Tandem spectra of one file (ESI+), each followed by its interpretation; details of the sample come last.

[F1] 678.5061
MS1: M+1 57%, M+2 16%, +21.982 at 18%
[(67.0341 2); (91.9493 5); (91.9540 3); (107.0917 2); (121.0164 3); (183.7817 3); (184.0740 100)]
PC 28:0, C36H72NO8P, [M+H]+; phosphatidylcholine by its class-specific fragments. Retention 7.1 min. Collision energy 27.5.
Peaks: m/z 184.0740 C5H15NO4P+

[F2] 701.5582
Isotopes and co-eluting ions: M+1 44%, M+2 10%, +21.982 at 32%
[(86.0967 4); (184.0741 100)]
C39H78N2O6P+; most likely C39H77N2O6P as [M+H]+. No structure assigned. Estimated probability 1.00. Retention 7.1 min. Collision energy 27.5.
Peaks: m/z 184.0741 C5H15NO4P+

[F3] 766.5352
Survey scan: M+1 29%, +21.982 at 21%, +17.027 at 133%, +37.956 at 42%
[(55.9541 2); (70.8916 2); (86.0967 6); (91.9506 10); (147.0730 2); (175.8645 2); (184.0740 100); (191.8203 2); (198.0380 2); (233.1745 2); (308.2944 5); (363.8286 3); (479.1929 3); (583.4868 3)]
Tentative composition C43H77NO8P+. Estimated probability 0.72. Retention 7.1 min. Collision energy 27.5.
Peaks: m/z 86.0967 C5H12N+; m/z 184.0740 C5H15NO4P+; m/z 308.2944 C20H38NO+

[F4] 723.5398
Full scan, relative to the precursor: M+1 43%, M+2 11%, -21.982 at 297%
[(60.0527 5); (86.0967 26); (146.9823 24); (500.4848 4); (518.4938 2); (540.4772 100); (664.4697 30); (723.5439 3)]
Lipid SM 34:2;O2 (C39H77N2O6P, [M+Na]+); chains and positions are not fixed. Estimated probability 0.99. Retention 7.2 min. Collision energy 27.5.
Peaks: m/z 86.0967 C5H12N+; m/z 146.9823 C2H5NaO4P+; m/z 664.4697 C36H68NNaO6P+ (C3H9N lost); m/z 723.5439 C39H77N2NaO6P+ (precursor)

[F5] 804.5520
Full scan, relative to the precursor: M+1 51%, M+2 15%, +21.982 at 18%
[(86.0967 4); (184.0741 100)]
C46H79NO8P+; most likely C46H78NO8P as [M+H]+. No structure assigned. Estimated probability 0.98. Retention 7.2 min. Collision energy 27.5.
Peaks: m/z 86.0967 C5H12N+; m/z 184.0741 C5H15NO4P+

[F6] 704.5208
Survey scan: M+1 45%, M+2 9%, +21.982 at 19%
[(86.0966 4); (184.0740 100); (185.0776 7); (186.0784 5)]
Fragments are those of a phosphatidylcholine. Mass fits PC 30:1, C38H74NO8P, as [M+H]+. Only the total of carbons and double bonds is known. Retention 7.2 min. Collision energy 27.5.
Peaks: m/z 184.0740 C5H15NO4P+

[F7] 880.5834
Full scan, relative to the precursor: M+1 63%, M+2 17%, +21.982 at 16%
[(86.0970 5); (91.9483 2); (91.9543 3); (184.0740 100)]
PC 44:11, C52H82NO8P, [M+H]+; phosphatidylcholine by its class-specific fragments. Retention 7.2 min. Collision energy 27.5.
Peaks: m/z 86.0970 C5H12N+; m/z 184.0740 C5H15NO4P+

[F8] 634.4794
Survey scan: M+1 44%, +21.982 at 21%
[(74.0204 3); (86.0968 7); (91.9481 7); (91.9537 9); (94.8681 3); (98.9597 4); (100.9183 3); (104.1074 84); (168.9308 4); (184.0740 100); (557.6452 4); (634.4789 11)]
C34H69NO7P+; most likely C34H68NO7P as [M+H]+. No structure assigned. Estimated probability 0.98. Retention 7.2 min. Collision energy 27.5.
Peaks: m/z 86.0968 C5H12N+; m/z 104.1074 C5H14NO+; m/z 184.0740 C5H15NO4P+; m/z 634.4789 C34H69NO7P+ (precursor)

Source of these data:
Organism: Mus musculus
Instrument: Thermo Q Exactive Orbitrap
Medium: control diet
Treatment: vehicle
Material: blood plasma
This injection: sample source: Plasma; diet: ctrl; chromatography: Reversed phase; Thermo Acclaim C30 (150 x 2.1mm,3um)
Title: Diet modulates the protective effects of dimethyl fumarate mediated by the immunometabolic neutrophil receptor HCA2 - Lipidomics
